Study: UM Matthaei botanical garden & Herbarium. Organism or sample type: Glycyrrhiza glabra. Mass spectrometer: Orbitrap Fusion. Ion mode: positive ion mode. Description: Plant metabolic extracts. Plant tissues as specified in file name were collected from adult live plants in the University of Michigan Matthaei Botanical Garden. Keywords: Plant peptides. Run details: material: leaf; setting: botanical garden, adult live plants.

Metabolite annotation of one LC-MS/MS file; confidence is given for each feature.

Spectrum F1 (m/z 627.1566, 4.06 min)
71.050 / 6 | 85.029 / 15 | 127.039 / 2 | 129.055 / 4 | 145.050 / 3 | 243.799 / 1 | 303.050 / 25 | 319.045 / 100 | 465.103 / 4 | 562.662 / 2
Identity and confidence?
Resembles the [M+H]+ spectrum of Sinocrassoside C1 (CC1OC(Oc2cc(O)c3c(=O)c(OC4OC(CO)C(O)C(O)C4O)c(-c4ccc(O)cc4)oc3c2O)C(O)C(O)C1O, m/z 611.1607); the precursor differs by +O. Ion C27H31O17+, neutral C27H30O17. Likely change: an extra oxygen (hydroxylated or oxidized form). Treat the relationship as a lead only.
Peak assignments: 71.050 = C4H7O+ | 85.029 = C4H5O2+ | 127.039 = C6H7O3+ | 129.055 = C6H9O3+ | 145.050 = C6H9O4+ | 303.050 = C15H11O7+ | 319.045 = C15H11O8+ | 465.103 = C21H21O12+

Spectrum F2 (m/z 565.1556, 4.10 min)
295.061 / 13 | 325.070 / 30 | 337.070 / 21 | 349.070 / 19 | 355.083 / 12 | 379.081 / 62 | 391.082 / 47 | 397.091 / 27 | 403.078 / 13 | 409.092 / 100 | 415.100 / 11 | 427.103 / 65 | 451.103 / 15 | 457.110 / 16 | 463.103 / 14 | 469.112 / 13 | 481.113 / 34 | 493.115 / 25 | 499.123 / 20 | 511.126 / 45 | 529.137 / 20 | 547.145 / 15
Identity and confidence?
Level 2: Isoschaftoside | C26H28O14 | [M+H]+ | c12oc(-c3ccc(O)cc3)cc(=O)c1c(O)c(C1OCC(O)C(O)C1O)c(O)c2C1OC(CO)C(O)C(O)C1O.
Peak assignments: 295.061 = C17H11O5+ | 325.070 = C18H13O6+ | 337.070 = C19H13O6+ | 355.083 = C19H15O7+ | 397.091 = C21H17O8+ | 427.103 = C22H19O9+ | 451.103 = C24H19O9+ | 463.103 = C25H19O9+ | 469.112 = C24H21O10+ (C2H8O4 lost) | 481.113 = C25H21O10+ (CH8O4 lost) | 493.115 = C26H21O10+ (H8O4 lost) | 499.123 = C25H23O11+ (CH6O3 lost) | 511.126 = C26H23O11+ (3 H2O lost) | 529.137 = C26H25O12+ (2 H2O lost)

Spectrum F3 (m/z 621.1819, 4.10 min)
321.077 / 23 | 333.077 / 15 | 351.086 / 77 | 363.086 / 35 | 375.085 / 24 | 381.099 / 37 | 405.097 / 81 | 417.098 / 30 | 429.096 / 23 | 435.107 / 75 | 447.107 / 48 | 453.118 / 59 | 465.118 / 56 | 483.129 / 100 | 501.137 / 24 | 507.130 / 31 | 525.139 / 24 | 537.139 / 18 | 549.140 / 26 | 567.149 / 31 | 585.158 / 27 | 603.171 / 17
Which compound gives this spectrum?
Ion C29H33O15+, likely [M+H]+ of C29H32O15; structure open. Estimated probability 0.98.
Peak assignments: 321.077 = C19H13O5+ | 333.077 = C20H13O5+ | 351.086 = C20H15O6+ | 363.086 = C21H15O6+ | 381.099 = C21H17O7+ | 453.118 = C24H21O9+ | 483.129 = C25H23O10+ | 507.130 = C27H23O10+ | 525.139 = C27H25O11+ (C2H8O4 lost) | 537.139 = C28H25O11+ (CH8O4 lost) | 549.140 = C29H25O11+ (H8O4 lost) | 567.149 = C29H27O12+ (3 H2O lost) | 585.158 = C29H29O13+ (2 H2O lost) | 603.171 = C29H31O14+ (H2O lost)

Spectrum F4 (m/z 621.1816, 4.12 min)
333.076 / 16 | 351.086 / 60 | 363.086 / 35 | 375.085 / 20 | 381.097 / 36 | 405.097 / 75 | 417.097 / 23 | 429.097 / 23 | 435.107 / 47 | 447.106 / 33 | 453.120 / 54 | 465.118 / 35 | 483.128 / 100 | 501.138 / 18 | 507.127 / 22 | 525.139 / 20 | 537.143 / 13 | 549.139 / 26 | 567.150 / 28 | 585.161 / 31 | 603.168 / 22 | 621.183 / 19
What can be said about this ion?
Ion C29H33O15+, likely [M+H]+ of C29H32O15; structure open. Estimated probability 0.98.
Peak assignments: 333.076 = C20H13O5+ | 351.086 = C20H15O6+ | 363.086 = C21H15O6+ | 381.097 = C21H17O7+ | 453.120 = C24H21O9+ | 483.128 = C25H23O10+ | 501.138 = C25H25O11+ | 507.127 = C27H23O10+ | 525.139 = C27H25O11+ (C2H8O4 lost) | 549.139 = C29H25O11+ (H8O4 lost) | 567.150 = C29H27O12+ (3 H2O lost) | 585.161 = C29H29O13+ (2 H2O lost) | 621.183 = C29H33O15+ (precursor)

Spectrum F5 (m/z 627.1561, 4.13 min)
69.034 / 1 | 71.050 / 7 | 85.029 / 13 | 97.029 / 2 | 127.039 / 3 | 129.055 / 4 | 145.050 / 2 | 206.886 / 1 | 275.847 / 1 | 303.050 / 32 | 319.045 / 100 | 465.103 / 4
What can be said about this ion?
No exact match. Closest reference: Sinocrassoside C1, CC1OC(Oc2cc(O)c3c(=O)c(OC4OC(CO)C(O)C(O)C4O)c(-c4ccc(O)cc4)oc3c2O)C(O)C(O)C1O ([M+H]+ 611.1607), shifted by +15.9949 (+O). Likely C27H30O17, observed as [M+H]+. Reads as an extra oxygen (hydroxylated or oxidized form). The link is tentative.
Peak assignments: 69.034 = C4H5O+ | 71.050 = C4H7O+ | 85.029 = C4H5O2+ | 97.029 = C5H5O2+ | 127.039 = C6H7O3+ | 129.055 = C6H9O3+ | 145.050 = C6H9O4+ | 303.050 = C15H11O7+ | 319.045 = C15H11O8+ | 465.103 = C21H21O12+

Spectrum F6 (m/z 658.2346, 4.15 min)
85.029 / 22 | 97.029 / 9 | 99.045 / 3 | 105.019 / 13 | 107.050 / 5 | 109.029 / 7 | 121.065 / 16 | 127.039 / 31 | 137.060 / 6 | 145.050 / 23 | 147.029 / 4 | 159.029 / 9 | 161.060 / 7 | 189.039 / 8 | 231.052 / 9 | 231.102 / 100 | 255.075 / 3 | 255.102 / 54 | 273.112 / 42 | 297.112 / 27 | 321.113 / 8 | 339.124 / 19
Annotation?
Ion C29H40NO16+, likely [M+NH4]+ of C29H36O16; structure open. Likely class: Stilbenes. Estimated probability 0.98.
Peak assignments: 85.029 = C4H5O2+ | 97.029 = C5H5O2+ | 105.019 = C3H5O4+ | 107.050 = C7H7O+ | 109.029 = C6H5O2+ | 121.065 = C8H9O+ | 127.039 = C6H7O3+ | 137.060 = C8H9O2+ | 145.050 = C6H9O4+ | 147.029 = C5H7O5+ | 159.029 = C6H7O5+ | 161.060 = C10H9O2+ | 189.039 = C7H9O6+ | 231.102 = C14H15O3+ | 255.102 = C16H15O3+ | 273.112 = C16H17O4+ | 297.112 = C18H17O4+ | 321.113 = C20H17O4+ | 339.124 = C20H19O5+

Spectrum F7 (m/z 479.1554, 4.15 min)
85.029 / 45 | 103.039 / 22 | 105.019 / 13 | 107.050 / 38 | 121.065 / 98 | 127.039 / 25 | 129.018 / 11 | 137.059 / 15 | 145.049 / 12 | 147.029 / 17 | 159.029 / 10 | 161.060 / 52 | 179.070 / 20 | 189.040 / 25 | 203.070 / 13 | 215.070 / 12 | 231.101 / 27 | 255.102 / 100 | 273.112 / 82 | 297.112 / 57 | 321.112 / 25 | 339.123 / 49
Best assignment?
Ion C23H27O11+, likely [M+H]+ of C23H26O11; structure open. Likely class: Stilbenes. Estimated probability 1.00.
Peak assignments: 85.029 = C4H5O2+ | 103.039 = C4H7O3+ | 105.019 = C3H5O4+ | 107.050 = C7H7O+ | 121.065 = C8H9O+ | 127.039 = C6H7O3+ | 129.018 = C5H5O4+ | 137.059 = C8H9O2+ | 145.049 = C6H9O4+ | 147.029 = C5H7O5+ | 159.029 = C6H7O5+ | 161.060 = C10H9O2+ | 179.070 = C10H11O3+ | 189.040 = C7H9O6+ | 203.070 = C12H11O3+ | 215.070 = C13H11O3+ | 231.101 = C14H15O3+ | 255.102 = C16H15O3+ | 273.112 = C16H17O4+ | 297.112 = C18H17O4+ | 321.112 = C20H17O4+ | 339.123 = C20H19O5+

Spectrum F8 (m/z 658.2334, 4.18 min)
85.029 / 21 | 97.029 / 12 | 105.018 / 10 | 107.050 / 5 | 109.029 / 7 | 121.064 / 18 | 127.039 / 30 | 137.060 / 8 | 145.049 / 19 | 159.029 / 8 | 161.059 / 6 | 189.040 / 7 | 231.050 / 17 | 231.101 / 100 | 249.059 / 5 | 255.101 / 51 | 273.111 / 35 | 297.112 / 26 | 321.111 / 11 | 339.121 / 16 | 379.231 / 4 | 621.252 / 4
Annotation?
Ion C29H40NO16+, likely [M+NH4]+ of C29H36O16; structure open. Estimated probability 0.98.
Peak assignments: 85.029 = C4H5O2+ | 97.029 = C5H5O2+ | 105.018 = C3H5O4+ | 107.050 = C7H7O+ | 109.029 = C6H5O2+ | 121.064 = C8H9O+ | 127.039 = C6H7O3+ | 137.060 = C8H9O2+ | 145.049 = C6H9O4+ | 159.029 = C6H7O5+ | 161.059 = C10H9O2+ | 189.040 = C7H9O6+ | 231.050 = C9H11O7+ | 231.101 = C14H15O3+ | 255.101 = C16H15O3+ | 273.111 = C16H17O4+ | 297.112 = C18H17O4+ | 321.111 = C20H17O4+ | 339.121 = C20H19O5+

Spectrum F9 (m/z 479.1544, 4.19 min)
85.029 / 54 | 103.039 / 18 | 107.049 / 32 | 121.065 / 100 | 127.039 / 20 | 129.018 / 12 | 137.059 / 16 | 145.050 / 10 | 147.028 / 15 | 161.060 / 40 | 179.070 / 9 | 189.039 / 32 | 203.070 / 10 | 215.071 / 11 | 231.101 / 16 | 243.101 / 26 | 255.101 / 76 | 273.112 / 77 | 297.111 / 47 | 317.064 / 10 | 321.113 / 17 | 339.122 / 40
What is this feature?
The ion is C23H27O11+. Likely class: Stilbenes. Estimated probability 1.00.
Peak assignments: 85.029 = C4H5O2+ | 103.039 = C4H7O3+ | 107.049 = C7H7O+ | 121.065 = C8H9O+ | 127.039 = C6H7O3+ | 129.018 = C5H5O4+ | 137.059 = C8H9O2+ | 145.050 = C6H9O4+ | 147.028 = C5H7O5+ | 161.060 = C10H9O2+ | 179.070 = C10H11O3+ | 189.039 = C7H9O6+ | 203.070 = C12H11O3+ | 215.071 = C13H11O3+ | 231.101 = C14H15O3+ | 243.101 = C15H15O3+ | 255.101 = C16H15O3+ | 273.112 = C16H17O4+ | 297.111 = C18H17O4+ | 317.064 = C16H13O7+ | 321.113 = C20H17O4+ | 339.122 = C20H19O5+

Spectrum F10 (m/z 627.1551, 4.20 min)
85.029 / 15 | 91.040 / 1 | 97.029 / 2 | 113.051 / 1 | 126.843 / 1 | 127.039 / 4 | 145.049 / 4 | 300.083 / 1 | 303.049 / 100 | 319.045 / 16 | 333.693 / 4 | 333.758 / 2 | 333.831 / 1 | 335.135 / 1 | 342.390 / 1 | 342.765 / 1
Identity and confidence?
Quercetin 3-O-sophoroside, O=c1c(OC2OC(CO)C(O)C(O)C2OC2OC(CO)C(O)C(O)C2O)c(-c2ccc(O)c(O)c2)oc2cc(O)cc(O)c12 or a close isomer (C27H30O17, [M+H]+). Likely class: Flavonoids. Estimated probability 0.91.
Possible structures for C27H30O17 [M+H]+ (probability): q-Gal-glu, O=c1c(OC2OC(CO)C(O)C(O)C2O)c(-c2ccc(O)c(O)c2)oc2cc(OC3OC(CO)C(O)C(O)C3O)cc(O)c12: 0.24 | Quercetin 3-gentiobioside, O=c1c(OC2OC(COC3OC(CO)C(O)C(O)C3O)C(O)C(O)C2O)c(-c2ccc(O)c(O)c2)oc2cc(O)cc(O)c12: 0.07 | Quercetin 3-O-sophoroside, O=c1c(OC2OC(CO)C(O)C(O)C2OC2OC(CO)C(O)C(O)C2O)c(-c2ccc(O)c(O)c2)oc2cc(O)cc(O)c12: 0.07 | Quercetin-3,4'-O-di-beta-glucoside, O=c1c(OC2OC(CO)C(O)C(O)C2O)c(-c2ccc(OC3OC(CO)C(O)C(O)C3O)c(O)c2)oc2cc(O)cc(O)c12: 0.04 | Quercetin 3-beta-laminaribioside, O=c1c(OC2OC(CO)C(O)C(OC3OC(CO)C(O)C(O)C3O)C2O)c(-c2ccc(O)c(O)c2)oc2cc(O)cc(O)c12: 0.04 | something else: 0.54
Peak assignments: 85.029 = C4H5O2+ | 127.039 = C6H7O3+ | 303.049 = C15H11O7+ | 319.045 = C15H11O8+

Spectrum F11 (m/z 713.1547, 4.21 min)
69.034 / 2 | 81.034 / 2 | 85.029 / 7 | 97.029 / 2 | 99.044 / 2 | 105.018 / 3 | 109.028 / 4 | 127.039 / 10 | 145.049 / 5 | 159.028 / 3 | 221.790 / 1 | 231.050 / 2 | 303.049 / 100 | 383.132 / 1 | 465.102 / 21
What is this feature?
Ion C30H33O20+, likely [M+H]+ of C30H32O20; structure open. Likely class: Flavonoids. Estimated probability 0.99.
Possible structures for C30H32O20 [M+H]+ (probability): O=C(O)CC(=O)OCC1OC(Oc2c(-c3ccc(OC4OC(CO)C(O)C(O)C4O)c(O)c3)oc3cc(O)cc(O)c3c2=O)C(O)C(O)C1O: 0.13 | O=C(O)CC(=O)OCC1OC(OCC2OC(Oc3c(-c4ccc(O)c(O)c4)oc4cc(O)cc(O)c4c3=O)C(O)C(O)C2O)C(O)C(O)C1O (in silico): 0.11 | O=C(O)CC(=O)OCC1OC(Oc2c(-c3ccc(O)c(OC4OC(CO)C(O)C(O)C4O)c3)oc3cc(O)cc(O)c3c2=O)C(O)C(O)C1O (in silico): 0.03 | something else: 0.73
Peak assignments: 85.029 = C4H5O2+ | 109.028 = C6H5O2+ | 127.039 = C6H7O3+ | 145.049 = C6H9O4+ | 303.049 = C15H11O7+ | 465.102 = C21H21O12+

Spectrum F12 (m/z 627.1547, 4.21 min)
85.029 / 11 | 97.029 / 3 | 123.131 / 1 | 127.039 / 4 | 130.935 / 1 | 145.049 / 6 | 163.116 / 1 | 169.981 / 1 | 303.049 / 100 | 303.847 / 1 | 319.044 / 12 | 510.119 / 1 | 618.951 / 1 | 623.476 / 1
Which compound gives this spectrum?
Quercetin 3-O-sophoroside, C27H30O17, [M+H]+, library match (level 2). SMILES O=c1c(OC2OC(CO)C(O)C(O)C2OC2OC(CO)C(O)C(O)C2O)c(-c2ccc(O)c(O)c2)oc2cc(O)cc(O)c12 Ambiguous: O=c1c(OC2OC(CO)C(OC3OC(CO)C(O)C(O)C3O)C(O)C2O)c(-c2ccc(O)c(O)c2)oc2cc(O)cc(O)c12 fits too.
Peak assignments: 85.029 = C4H5O2+ | 97.029 = C5H5O2+ | 127.039 = C6H7O3+ | 145.049 = C6H9O4+ | 303.049 = C15H11O7+

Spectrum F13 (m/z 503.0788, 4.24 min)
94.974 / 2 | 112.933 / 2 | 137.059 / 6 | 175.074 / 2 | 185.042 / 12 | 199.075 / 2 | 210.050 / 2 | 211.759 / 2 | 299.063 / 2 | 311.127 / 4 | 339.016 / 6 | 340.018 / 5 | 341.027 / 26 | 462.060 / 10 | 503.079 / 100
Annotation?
Ion C21H20NaO13+, likely [M+Na]+ of C21H20O13; structure open. Likely class: Flavonoids. Estimated probability 0.96.
Possible structures for C21H20O13 [M+Na]+ (probability): Myricetin-3-O-galactoside, O=c1c(OC2OC(CO)C(O)C(O)C2O)c(-c2cc(O)c(O)c(O)c2)oc2cc(O)cc(O)c12: 0.05 | Gossypin, O=c1c(O)c(-c2ccc(O)c(O)c2)oc2c(OC3OC(CO)C(O)C(O)C3O)c(O)cc(O)c12: 0.05 | Quercetagitrin, O=c1c(O)c(-c2ccc(O)c(O)c2)oc2cc(OC3OC(CO)C(O)C(O)C3O)c(O)c(O)c12: 0.05 | Cannabiscitrin, O=c1c(O)c(-c2cc(O)c(O)c(OC3OC(CO)C(O)C(O)C3O)c2)oc2cc(O)cc(O)c12: 0.03 | something else: 0.82
Peak assignments: 94.974 = C2NaO3+ | 137.059 = C8H9O2+ | 185.042 = C6H10NaO5+ | 199.075 = C13H11O2+ | 299.063 = C9H15O11+ | 339.016 = C8H12NaO13+ | 340.018 = C15H9NaO8+• | 341.027 = C15H10NaO8+ | 503.079 = C21H20NaO13+ (precursor)

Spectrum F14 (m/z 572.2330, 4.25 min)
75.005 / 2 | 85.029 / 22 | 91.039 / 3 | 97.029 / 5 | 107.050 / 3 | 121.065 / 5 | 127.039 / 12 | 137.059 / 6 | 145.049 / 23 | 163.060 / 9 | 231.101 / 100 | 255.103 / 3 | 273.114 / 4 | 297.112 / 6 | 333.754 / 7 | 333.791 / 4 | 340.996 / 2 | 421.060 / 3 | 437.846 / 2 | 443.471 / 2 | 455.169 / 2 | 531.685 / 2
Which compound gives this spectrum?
Ion C26H38NO13+, likely [M+NH4]+ of C26H34O13; structure open. Likely class: Stilbenes. Estimated probability 0.98.
Peak assignments: 85.029 = C4H5O2+ | 97.029 = C5H5O2+ | 121.065 = C8H9O+ | 127.039 = C6H7O3+ | 137.059 = C8H9O2+ | 145.049 = C6H9O4+ | 163.060 = C6H11O5+ | 231.101 = C14H15O3+ | 273.114 = C16H17O4+ | 297.112 = C18H17O4+

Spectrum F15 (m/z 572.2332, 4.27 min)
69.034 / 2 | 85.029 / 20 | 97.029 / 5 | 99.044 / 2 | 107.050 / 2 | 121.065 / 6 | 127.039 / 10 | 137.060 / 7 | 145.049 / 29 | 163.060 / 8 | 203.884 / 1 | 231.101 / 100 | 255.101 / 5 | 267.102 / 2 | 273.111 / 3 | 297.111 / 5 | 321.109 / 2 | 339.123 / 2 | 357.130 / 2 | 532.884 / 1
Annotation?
Ion C26H38NO13+, likely [M+NH4]+ of C26H34O13; structure open. Likely class: Stilbenes. Estimated probability 0.99.
Peak assignments: 85.029 = C4H5O2+ | 97.029 = C5H5O2+ | 121.065 = C8H9O+ | 127.039 = C6H7O3+ | 137.060 = C8H9O2+ | 145.049 = C6H9O4+ | 163.060 = C6H11O5+ | 231.101 = C14H15O3+ | 255.101 = C16H15O3+

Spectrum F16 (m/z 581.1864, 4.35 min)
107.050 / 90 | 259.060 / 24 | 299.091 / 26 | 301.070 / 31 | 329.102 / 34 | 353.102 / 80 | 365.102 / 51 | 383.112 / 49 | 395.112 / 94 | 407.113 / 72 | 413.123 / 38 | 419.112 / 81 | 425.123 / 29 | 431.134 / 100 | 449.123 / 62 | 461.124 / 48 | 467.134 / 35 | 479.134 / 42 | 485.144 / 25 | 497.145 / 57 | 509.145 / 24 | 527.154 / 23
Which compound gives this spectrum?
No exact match. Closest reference: 1-[2,4,6-Trihydroxy-3,5-bis(beta-D-glucopyranosyl)phenyl]-3-phenyl-1-propanone, O=C(CCc1ccccc1)c1c(O)c(C2OC(CO)C(O)C(O)C2O)c(O)c(C2OC(CO)C(O)C(O)C2O)c1O ([M+H-H2O]+ 565.1916), shifted by +15.9949 (+O). That gives C27H33O14+. Most simply an extra oxygen (hydroxylated or oxidized form), position undetermined. The formula is firmer than the structure.
Peak assignments: 107.050 = C7H7O+ | 299.091 = C17H15O5+ | 329.102 = C18H17O6+ | 353.102 = C20H17O6+ | 383.112 = C21H19O7+ | 413.123 = C22H21O8+ | 419.112 = C24H19O7+ | 431.134 = C22H23O9+ | 449.123 = C25H21O8+ | 461.124 = C26H21O8+ | 467.134 = C25H23O9+ | 479.134 = C26H23O9+ | 485.144 = C25H25O10+ (C2H8O4 lost) | 497.145 = C26H25O10+ (CH8O4 lost) | 509.145 = C27H25O10+ (H8O4 lost) | 527.154 = C27H27O11+ (3 H2O lost)

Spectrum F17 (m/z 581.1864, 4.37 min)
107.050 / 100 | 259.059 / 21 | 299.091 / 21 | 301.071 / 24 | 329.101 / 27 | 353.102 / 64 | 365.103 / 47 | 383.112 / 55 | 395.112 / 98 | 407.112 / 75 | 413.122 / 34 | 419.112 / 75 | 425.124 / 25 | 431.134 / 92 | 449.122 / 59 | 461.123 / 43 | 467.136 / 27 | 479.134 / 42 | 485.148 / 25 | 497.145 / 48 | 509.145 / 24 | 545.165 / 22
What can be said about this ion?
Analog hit: 1-[2,4,6-Trihydroxy-3,5-bis(beta-D-glucopyranosyl)phenyl]-3-phenyl-1-propanone | O=C(CCc1ccccc1)c1c(O)c(C2OC(CO)C(O)C(O)C2O)c(O)c(C2OC(CO)C(O)C(O)C2O)c1O | [M+H-H2O]+ | delta +15.9949 | +O. Ion formula C27H33O14+. Likely change: an extra oxygen (hydroxylated or oxidized form). The link is tentative.
Peak assignments: 107.050 = C7H7O+ | 299.091 = C17H15O5+ | 329.101 = C18H17O6+ | 353.102 = C20H17O6+ | 383.112 = C21H19O7+ | 419.112 = C24H19O7+ | 431.134 = C22H23O9+ | 449.122 = C25H21O8+ | 467.136 = C25H23O9+ | 479.134 = C26H23O9+ | 497.145 = C26H25O10+ (CH8O4 lost) | 509.145 = C27H25O10+ (H8O4 lost) | 545.165 = C27H29O12+ (2 H2O lost)

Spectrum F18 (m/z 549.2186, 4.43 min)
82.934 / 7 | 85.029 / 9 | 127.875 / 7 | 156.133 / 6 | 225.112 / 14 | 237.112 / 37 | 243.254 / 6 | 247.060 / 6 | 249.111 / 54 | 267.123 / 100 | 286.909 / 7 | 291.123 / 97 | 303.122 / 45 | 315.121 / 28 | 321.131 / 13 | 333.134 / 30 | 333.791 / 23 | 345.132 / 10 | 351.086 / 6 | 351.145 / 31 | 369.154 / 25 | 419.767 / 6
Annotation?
Ion C24H37O14+, likely [M+H]+ of C24H36O14; structure open. Likely class: Organooxygen compounds. Estimated probability 0.98.
Peak assignments: 85.029 = C4H5O2+ | 225.112 = C12H17O4+ | 237.112 = C13H17O4+ | 247.060 = C13H11O5+ | 249.111 = C14H17O4+ | 267.123 = C14H19O5+ | 291.123 = C16H19O5+ | 351.145 = C18H23O7+ | 369.154 = C18H25O8+

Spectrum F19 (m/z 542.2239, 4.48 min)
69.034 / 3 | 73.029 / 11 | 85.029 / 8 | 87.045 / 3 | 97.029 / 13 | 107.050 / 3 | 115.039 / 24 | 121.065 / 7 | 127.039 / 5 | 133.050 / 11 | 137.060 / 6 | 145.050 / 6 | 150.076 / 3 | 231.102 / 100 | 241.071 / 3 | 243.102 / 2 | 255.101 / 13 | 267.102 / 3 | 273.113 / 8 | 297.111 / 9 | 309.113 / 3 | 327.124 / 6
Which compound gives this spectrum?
Ion C25H36NO12+, likely [M+NH4]+ of C25H32O12; structure open. Likely class: Stilbenes. Estimated probability 1.00.
Peak assignments: 73.029 = C3H5O2+ | 85.029 = C4H5O2+ | 97.029 = C5H5O2+ | 115.039 = C5H7O3+ | 121.065 = C8H9O+ | 127.039 = C6H7O3+ | 133.050 = C5H9O4+ | 137.060 = C8H9O2+ | 145.050 = C6H9O4+ | 231.102 = C14H15O3+ | 255.101 = C16H15O3+ | 273.113 = C16H17O4+ | 297.111 = C18H17O4+

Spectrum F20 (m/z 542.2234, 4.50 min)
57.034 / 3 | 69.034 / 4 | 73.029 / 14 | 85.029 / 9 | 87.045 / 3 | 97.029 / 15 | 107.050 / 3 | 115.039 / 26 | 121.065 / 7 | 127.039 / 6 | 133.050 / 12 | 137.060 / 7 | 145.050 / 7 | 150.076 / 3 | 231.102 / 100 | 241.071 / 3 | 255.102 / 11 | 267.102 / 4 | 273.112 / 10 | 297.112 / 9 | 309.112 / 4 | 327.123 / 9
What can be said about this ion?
Ion C25H36NO12+, likely [M+NH4]+ of C25H32O12; structure open. Likely class: Stilbenes. Estimated probability 1.00.
Peak assignments: 73.029 = C3H5O2+ | 85.029 = C4H5O2+ | 97.029 = C5H5O2+ | 115.039 = C5H7O3+ | 121.065 = C8H9O+ | 127.039 = C6H7O3+ | 133.050 = C5H9O4+ | 137.060 = C8H9O2+ | 145.050 = C6H9O4+ | 231.102 = C14H15O3+ | 255.102 = C16H15O3+ | 267.102 = C17H15O3+ | 273.112 = C16H17O4+ | 297.112 = C18H17O4+

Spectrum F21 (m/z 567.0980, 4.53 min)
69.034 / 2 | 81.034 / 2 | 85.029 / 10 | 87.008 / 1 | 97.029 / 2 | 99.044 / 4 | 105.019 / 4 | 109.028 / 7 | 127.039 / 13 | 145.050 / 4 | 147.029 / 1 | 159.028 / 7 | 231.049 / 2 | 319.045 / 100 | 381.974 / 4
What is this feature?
Ion C24H23O16+, likely [M+H]+ of C24H22O16; structure open. Likely class: Flavonoids. Estimated probability 0.99.
Possible structures for C24H22O16 [M+H]+ (probability): O=C(O)CC(=O)OCC1OC(Oc2c(-c3ccc(O)c(O)c3)oc3c(O)c(O)cc(O)c3c2=O)C(O)C(O)C1O (in silico): 0.05 | O=C(O)CC(=O)OCC1OC(Oc2c(-c3ccc(O)c(O)c3)oc3cc(O)c(O)c(O)c3c2=O)C(O)C(O)C1O (in silico): 0.05 | something else: 0.90
Peak assignments: 85.029 = C4H5O2+ | 105.019 = C3H5O4+ | 109.028 = C6H5O2+ | 127.039 = C6H7O3+ | 159.028 = C6H7O5+ | 319.045 = C15H11O8+

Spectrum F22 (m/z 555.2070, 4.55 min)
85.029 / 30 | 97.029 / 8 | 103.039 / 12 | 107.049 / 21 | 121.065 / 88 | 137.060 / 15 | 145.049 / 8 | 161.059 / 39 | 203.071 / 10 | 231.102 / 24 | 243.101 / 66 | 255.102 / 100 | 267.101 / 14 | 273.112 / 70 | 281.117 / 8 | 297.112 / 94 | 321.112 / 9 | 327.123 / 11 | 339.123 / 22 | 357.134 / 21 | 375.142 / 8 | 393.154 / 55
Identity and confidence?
Ion C26H35O13+, likely [M+H]+ of C26H34O13; structure open. Estimated probability 0.98.
Peak assignments: 85.029 = C4H5O2+ | 97.029 = C5H5O2+ | 103.039 = C4H7O3+ | 107.049 = C7H7O+ | 121.065 = C8H9O+ | 137.060 = C8H9O2+ | 145.049 = C6H9O4+ | 161.059 = C10H9O2+ | 203.071 = C12H11O3+ | 231.102 = C14H15O3+ | 243.101 = C15H15O3+ | 255.102 = C16H15O3+ | 267.101 = C17H15O3+ | 273.112 = C16H17O4+ | 281.117 = C18H17O3+ | 297.112 = C18H17O4+ | 327.123 = C19H19O5+ | 357.134 = C20H21O6+ | 375.142 = C20H23O7+ | 393.154 = C20H25O8+

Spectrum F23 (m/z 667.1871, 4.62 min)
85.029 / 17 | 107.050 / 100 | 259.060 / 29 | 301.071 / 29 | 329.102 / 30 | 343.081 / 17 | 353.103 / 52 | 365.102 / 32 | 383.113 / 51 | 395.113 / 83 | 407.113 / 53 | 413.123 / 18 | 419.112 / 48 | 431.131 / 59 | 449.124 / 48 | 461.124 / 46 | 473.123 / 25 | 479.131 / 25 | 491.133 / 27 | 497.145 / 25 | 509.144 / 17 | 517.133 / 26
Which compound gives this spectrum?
Ion C30H35O17+, likely [M+H]+ of C30H34O17; structure open. Estimated probability 0.91.
Peak assignments: 85.029 = C4H5O2+ | 107.050 = C7H7O+ | 259.060 = C14H11O5+ | 301.071 = C16H13O6+ | 329.102 = C18H17O6+ | 343.081 = C18H15O7+ | 353.103 = C20H17O6+ | 365.102 = C21H17O6+ | 383.113 = C21H19O7+ | 395.113 = C22H19O7+ | 407.113 = C23H19O7+ | 413.123 = C22H21O8+ | 473.123 = C27H21O8+ | 491.133 = C27H23O9+ | 497.145 = C26H25O10+ | 509.144 = C27H25O10+ | 517.133 = C25H25O12+

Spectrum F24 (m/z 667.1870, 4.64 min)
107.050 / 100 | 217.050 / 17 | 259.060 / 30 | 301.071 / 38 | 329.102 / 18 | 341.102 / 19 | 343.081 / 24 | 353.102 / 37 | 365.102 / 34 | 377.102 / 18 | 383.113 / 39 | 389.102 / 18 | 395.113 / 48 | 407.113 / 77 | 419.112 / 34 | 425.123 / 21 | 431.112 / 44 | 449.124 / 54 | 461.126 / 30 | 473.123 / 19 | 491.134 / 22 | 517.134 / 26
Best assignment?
Ion C30H35O17+, likely [M+H]+ of C30H34O17; structure open. Estimated probability 0.92.
Peak assignments: 107.050 = C7H7O+ | 217.050 = C12H9O4+ | 259.060 = C14H11O5+ | 301.071 = C16H13O6+ | 329.102 = C18H17O6+ | 341.102 = C19H17O6+ | 343.081 = C18H15O7+ | 353.102 = C20H17O6+ | 365.102 = C21H17O6+ | 377.102 = C22H17O6+ | 383.113 = C21H19O7+ | 395.113 = C22H19O7+ | 407.113 = C23H19O7+ | 425.123 = C23H21O8+ | 473.123 = C27H21O8+ | 491.134 = C27H23O9+ | 517.134 = C25H25O12+

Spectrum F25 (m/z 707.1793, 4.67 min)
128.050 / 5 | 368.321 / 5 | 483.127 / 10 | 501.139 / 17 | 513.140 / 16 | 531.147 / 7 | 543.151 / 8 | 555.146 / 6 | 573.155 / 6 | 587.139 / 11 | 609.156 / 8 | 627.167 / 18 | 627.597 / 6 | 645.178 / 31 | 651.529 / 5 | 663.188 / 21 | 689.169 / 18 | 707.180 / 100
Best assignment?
Ion C30H36NaO18+, likely [M+Na]+ of C30H36O18; structure open. Estimated probability 0.95.
Peak assignments: 531.147 = C24H28NaO12+ | 555.146 = C26H28NaO12+ | 573.155 = C26H30NaO13+ | 627.167 = C29H32NaO14+ (CH4O4 lost) | 645.178 = C29H34NaO15+ (CH2O3 lost) | 663.188 = C29H36NaO16+ (CO2 lost) | 689.169 = C30H34NaO17+ (H2O lost) | 707.180 = C30H36NaO18+ (precursor)
